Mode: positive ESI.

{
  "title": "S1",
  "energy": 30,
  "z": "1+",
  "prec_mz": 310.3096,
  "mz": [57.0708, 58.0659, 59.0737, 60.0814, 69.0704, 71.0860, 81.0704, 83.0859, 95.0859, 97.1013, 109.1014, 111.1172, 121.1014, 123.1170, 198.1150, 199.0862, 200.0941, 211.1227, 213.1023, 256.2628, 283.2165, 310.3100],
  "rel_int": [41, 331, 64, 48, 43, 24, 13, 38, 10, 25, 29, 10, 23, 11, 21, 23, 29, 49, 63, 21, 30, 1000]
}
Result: Main product ions: 69.0704 C5H9+, 60.0814 C3H10N+, 58.0659 C3H8N+. The ion is C20H40NO+. Retention time: 13.3 min.

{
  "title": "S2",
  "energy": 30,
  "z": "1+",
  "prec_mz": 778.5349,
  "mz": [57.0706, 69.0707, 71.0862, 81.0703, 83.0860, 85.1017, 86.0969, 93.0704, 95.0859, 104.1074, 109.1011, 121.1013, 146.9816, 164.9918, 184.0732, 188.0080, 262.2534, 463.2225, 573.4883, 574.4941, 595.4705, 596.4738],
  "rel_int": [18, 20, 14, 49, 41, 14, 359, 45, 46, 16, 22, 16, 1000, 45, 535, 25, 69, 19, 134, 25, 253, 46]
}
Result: Fragment formulas: 146.9816 C2H5NaO4P+, 86.0969 C5H12N+. Likely formula C42H78NO8P ([M+Na]+, ion C42H78NNaO8P+). Class: Glycerophospholipids. Retention time: 13.1 min.

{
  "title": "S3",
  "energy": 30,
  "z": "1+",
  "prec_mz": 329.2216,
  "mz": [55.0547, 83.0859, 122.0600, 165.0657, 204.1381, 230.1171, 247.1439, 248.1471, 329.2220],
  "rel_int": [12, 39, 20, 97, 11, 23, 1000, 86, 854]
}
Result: Main product ions: 247.1439 C14H19N2O2+, 165.0657 C8H9N2O2+. Formula C20H28N2O2 ([M+H]+), rings plus double bonds: 8. No structure assigned. Retention time: 13.2 min.

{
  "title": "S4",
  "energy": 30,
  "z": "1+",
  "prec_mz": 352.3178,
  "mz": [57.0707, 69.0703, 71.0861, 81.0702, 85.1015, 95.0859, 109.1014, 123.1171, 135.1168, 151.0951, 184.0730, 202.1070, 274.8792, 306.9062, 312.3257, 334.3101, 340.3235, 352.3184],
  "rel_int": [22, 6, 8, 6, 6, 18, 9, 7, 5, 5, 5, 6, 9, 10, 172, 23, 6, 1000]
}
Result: The ion is C20H43NNaO2+. This ion alone may not settle the call. Retention time: 13.4 min.

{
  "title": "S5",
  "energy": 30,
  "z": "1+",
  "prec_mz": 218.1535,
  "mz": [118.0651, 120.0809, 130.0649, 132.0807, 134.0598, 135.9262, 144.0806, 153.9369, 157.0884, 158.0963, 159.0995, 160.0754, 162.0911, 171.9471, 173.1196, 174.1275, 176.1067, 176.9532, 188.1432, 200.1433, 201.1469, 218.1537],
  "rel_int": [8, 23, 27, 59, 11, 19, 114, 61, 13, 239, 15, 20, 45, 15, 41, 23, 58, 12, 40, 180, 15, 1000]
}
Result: Assigned ions: 200.1433 C14H18N+, 158.0963 C11H12N+. Likely formula C14H19NO ([M+H]+, ion C14H20NO+). Retention time: 13.3 min.

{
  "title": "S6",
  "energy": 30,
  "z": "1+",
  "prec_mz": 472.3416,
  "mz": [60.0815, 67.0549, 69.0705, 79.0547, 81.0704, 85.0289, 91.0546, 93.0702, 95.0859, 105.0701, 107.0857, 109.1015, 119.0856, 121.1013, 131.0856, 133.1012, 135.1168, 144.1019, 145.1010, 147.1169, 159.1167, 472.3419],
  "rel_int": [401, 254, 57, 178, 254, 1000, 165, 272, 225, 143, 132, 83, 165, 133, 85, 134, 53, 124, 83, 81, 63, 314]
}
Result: Assigned ions: 85.0289 C4H5O2+, 60.0815 C3H10N+. The ion is C29H46NO4+. Class: Fatty Acyls. Retention time: 13.4 min.

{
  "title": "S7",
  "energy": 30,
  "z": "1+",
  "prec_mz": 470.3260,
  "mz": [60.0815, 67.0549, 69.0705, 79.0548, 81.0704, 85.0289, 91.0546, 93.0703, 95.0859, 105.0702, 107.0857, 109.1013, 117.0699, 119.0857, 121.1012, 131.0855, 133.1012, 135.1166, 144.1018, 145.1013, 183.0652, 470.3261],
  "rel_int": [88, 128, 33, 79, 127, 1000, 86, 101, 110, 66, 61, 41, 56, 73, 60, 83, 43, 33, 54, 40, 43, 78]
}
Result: The ion is C29H44NO4+. Class: Fatty Acyls. Retention time: 13.3 min.

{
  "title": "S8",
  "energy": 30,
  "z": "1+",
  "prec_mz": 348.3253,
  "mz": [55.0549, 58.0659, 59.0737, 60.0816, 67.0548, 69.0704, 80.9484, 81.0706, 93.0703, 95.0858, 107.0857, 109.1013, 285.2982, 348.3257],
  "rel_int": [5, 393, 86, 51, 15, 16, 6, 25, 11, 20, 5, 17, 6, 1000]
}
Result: Assigned ions: 60.0816 C3H10N+, 58.0659 C3H8N+. The ion is C23H42NO+. Retention time: 13.4 min.

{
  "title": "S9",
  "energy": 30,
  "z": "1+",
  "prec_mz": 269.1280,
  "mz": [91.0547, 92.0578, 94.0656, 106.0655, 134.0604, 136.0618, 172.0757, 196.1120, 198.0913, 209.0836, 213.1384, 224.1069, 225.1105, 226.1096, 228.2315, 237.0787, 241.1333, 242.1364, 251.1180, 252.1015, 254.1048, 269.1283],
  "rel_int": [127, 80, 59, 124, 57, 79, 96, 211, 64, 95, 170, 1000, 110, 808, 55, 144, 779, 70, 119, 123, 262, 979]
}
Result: Fragment formulas: 241.1333 C15H17N2O+, 224.1069 C15H14NO+, 196.1120 C14H14N+. Likely formula C16H16N2O2 ([M+H]+, ion C16H17N2O2+). Retention time: 13.2 min.

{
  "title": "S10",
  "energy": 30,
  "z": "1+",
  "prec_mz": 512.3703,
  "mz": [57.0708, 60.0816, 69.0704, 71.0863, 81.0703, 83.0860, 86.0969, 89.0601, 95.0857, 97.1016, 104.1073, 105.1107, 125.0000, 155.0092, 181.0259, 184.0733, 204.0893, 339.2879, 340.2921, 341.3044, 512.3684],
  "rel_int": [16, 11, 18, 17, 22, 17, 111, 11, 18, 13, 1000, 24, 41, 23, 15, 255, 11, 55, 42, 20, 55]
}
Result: Assigned ions: 184.0733 C5H15NO4P+, 125.0000 C2H6O4P+, 104.1073 C5H14NO+, 86.0969 C5H12N+. Likely formula C25H54NO7P ([M+H]+, ion C25H55NO7P+). Class: Glycerophospholipids. Retention time: 13.2 min.
Chance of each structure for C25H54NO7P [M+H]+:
1-O-(2-methoxyhexadecyl)-glycerol-3-phosphocholine, CCCCCCCCCCCCCCC(COCC(O)COP(=O)([O-])OCC[N+](C)(C)C)OC: 30%
something else: 70%

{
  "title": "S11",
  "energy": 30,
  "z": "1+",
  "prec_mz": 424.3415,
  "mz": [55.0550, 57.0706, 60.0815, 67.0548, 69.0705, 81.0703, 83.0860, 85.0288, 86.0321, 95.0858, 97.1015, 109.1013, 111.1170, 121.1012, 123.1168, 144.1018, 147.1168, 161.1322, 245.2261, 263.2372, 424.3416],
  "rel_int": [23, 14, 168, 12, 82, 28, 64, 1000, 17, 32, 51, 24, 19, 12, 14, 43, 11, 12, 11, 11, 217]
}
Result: Main product ions: 85.0288 C4H5O2+, 60.0815 C3H10N+. The ion is C25H46NO4+. Class: Fatty Acyls. Retention time: 13.4 min.

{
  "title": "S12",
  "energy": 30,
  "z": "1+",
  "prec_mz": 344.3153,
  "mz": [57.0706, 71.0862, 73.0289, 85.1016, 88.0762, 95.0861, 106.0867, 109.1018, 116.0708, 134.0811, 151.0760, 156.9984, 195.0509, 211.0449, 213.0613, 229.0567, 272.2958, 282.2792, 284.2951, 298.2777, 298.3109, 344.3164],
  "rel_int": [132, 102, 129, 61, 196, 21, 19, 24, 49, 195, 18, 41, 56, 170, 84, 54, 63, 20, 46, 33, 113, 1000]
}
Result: Fragment formulas: 134.0811 C5H12NO3+, 88.0762 C4H10NO+, 73.0289 C3H5O2+, 57.0706 C4H9+. The ion is C20H42NO3+. Retention time: 13.2 min.

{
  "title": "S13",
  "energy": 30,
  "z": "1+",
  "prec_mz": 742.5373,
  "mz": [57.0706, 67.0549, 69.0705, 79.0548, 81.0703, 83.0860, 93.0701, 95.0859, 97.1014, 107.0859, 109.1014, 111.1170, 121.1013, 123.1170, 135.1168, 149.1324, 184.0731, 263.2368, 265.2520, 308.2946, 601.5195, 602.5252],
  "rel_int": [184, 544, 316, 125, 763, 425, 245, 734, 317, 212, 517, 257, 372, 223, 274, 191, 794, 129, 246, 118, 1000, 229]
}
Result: Fragments: 601.5195 C39H69O4+, 184.0731 C5H15NO4P+, 109.1014 C8H13+, 95.0859 C7H11+, 81.0703 C6H9+, 67.0549 C5H7+. The ion is C41H77NO8P+. Class: Glycerophospholipids. Retention time: 13.2 min.

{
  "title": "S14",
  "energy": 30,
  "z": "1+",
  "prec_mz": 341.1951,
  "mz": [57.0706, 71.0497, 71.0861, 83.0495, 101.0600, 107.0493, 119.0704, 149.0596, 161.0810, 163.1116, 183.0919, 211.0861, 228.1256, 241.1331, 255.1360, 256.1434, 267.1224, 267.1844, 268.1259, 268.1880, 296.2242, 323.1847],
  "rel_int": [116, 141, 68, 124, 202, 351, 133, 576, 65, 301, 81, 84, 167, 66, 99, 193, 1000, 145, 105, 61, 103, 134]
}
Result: Fragments: 267.1224 C14H19O5+, 149.0596 C9H9O2+, 107.0493 C7H7O+. The ion is C18H29O6+. Class: Benzene and substituted derivatives. Retention time: 13.3 min.

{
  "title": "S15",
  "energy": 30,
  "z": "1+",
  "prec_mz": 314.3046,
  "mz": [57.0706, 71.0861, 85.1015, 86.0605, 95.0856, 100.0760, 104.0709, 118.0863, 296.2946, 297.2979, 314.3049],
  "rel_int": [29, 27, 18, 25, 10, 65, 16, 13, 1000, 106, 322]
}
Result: Likely formula C19H39NO2 ([M+H]+, ion C19H40NO2+). Retention time: 13.3 min.

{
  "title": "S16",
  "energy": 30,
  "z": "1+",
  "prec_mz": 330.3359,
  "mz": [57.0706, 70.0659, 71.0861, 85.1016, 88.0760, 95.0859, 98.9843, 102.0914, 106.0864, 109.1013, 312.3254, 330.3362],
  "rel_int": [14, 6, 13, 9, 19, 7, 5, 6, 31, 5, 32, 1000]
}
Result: Assigned ions: 312.3254 C20H42NO+, 57.0706 C4H9+. The ion is C20H44NO2+. Retention time: 13.4 min.

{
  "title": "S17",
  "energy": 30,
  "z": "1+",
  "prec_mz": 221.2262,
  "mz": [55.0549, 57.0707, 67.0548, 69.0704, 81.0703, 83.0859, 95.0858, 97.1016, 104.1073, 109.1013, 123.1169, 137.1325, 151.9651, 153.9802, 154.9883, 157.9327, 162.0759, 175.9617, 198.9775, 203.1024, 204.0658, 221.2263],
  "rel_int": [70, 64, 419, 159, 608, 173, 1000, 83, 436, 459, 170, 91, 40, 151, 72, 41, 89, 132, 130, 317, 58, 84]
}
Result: Fragments: 95.0858 C7H11+, 81.0703 C6H9+. The ion is C16H29+. Retention time: 13.5 min.

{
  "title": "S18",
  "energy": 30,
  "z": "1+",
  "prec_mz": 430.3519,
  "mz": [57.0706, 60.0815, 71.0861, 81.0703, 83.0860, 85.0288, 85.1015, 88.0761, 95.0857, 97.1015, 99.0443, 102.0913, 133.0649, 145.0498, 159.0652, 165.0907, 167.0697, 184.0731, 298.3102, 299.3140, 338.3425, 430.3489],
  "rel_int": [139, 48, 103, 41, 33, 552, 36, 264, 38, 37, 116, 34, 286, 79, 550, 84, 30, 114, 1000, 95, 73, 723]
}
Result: Assigned ions: 298.3102 C19H40NO+, 159.0652 C7H11O4+, 85.0288 C4H5O2+. Lipid: CAR 17:0;O (C24H47NO5, [M+H]+). Only the carbons, unsaturation and extra oxygens of the chain are known. Retention time: 13.4 min.

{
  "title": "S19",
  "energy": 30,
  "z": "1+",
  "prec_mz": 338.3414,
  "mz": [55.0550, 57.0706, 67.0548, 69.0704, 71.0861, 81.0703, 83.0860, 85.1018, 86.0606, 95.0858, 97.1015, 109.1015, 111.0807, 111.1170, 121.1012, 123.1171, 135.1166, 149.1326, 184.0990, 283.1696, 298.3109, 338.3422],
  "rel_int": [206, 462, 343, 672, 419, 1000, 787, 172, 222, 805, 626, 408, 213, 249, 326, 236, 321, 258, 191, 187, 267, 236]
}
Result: Fragment formulas: 95.0858 C7H11+, 81.0703 C6H9+. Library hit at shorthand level: FA 22:1 amide | C22H43NO | [M+H]+. Retention time: 13.3 min.

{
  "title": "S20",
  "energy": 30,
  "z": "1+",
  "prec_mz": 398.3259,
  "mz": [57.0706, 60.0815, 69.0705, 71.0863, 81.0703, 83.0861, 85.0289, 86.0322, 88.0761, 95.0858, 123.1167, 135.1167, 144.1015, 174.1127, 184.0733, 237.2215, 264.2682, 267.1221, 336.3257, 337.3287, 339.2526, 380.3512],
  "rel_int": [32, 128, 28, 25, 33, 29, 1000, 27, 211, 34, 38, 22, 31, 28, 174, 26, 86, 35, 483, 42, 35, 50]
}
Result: Peaks explained: 336.3257 C22H42NO+, 88.0761 C4H10NO+, 85.0289 C4H5O2+. The ion is C23H44NO4+. Class: Fatty Acyls. Retention time: 13.3 min.

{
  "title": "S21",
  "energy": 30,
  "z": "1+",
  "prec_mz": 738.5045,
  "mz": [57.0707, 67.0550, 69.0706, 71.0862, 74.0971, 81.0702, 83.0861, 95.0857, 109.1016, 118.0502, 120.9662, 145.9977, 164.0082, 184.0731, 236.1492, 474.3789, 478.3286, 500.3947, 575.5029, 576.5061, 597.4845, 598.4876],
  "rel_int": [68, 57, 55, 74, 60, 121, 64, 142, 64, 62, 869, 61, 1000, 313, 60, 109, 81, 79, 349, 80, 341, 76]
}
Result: Assigned ions: 164.0082 C2H8NNaO4P+, 95.0857 C7H11+. The ion is C39H74NNaO8P+. Class: Glycerophospholipids. Retention time: 13.3 min.

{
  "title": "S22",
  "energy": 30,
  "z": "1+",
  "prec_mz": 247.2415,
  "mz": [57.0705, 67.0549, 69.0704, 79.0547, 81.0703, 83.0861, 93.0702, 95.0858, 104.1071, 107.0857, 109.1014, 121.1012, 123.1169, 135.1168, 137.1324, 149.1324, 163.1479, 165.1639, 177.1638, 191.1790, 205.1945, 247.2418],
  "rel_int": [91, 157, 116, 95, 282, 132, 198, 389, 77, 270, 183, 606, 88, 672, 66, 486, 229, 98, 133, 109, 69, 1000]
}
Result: Fragments: 149.1324 C11H17+, 135.1168 C10H15+, 121.1012 C9H13+, 107.0857 C8H11+, 95.0858 C7H11+, 81.0703 C6H9+. The ion is C18H31+. Retention time: 13.5 min.

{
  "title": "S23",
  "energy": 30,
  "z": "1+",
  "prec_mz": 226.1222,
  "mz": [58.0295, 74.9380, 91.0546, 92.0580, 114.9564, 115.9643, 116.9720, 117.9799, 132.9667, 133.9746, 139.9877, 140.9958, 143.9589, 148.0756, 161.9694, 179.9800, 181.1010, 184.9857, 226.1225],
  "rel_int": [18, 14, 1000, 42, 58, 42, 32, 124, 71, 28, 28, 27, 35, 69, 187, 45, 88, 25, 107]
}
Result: Fragment formulas: 181.1010 C14H13+, 148.0756 C9H10NO+, 91.0546 C7H7+. The ion is C15H16NO+. Class: Benzene and substituted derivatives. Retention time: 13.2 min.

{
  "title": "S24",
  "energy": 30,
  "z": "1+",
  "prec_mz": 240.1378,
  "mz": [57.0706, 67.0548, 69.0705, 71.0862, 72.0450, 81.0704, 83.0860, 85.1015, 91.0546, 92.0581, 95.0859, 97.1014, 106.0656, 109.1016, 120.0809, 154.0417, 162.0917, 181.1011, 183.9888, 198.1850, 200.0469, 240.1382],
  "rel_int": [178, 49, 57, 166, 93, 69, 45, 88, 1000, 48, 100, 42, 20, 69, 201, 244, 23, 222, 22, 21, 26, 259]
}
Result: Assigned ions: 181.1011 C14H13+, 91.0546 C7H7+. Likely formula C16H17NO ([M+H]+, ion C16H18NO+). Class: Benzene and substituted derivatives. Retention time: 13.3 min.
Chance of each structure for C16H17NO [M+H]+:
N,N-dibenzylacetamide, CC(=O)N(Cc1ccccc1)Cc1ccccc1: 45%
something else: 55%

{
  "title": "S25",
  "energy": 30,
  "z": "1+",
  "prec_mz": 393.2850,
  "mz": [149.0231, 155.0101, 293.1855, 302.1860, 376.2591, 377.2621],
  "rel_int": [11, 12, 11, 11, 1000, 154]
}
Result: Tentative composition C21H37N4O3+. Retention time: 13.4 min.
Chance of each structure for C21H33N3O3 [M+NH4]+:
CC(C)(C)C(=O)Nc1cc(NC(=O)C(C)(C)C)cc(NC(=O)C(C)(C)C)c1: 25%
something else: 75%

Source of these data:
Organism: Mus musculus
MS platform: Thermo Q Exactive Orbitrap
Sample metadata: treatment: unilateral ischemia-reperfusion (UIR); material: kidney; method: positive mode; strain: C57BL/6; time: day 21 after surgery; surgery: UIR
Title: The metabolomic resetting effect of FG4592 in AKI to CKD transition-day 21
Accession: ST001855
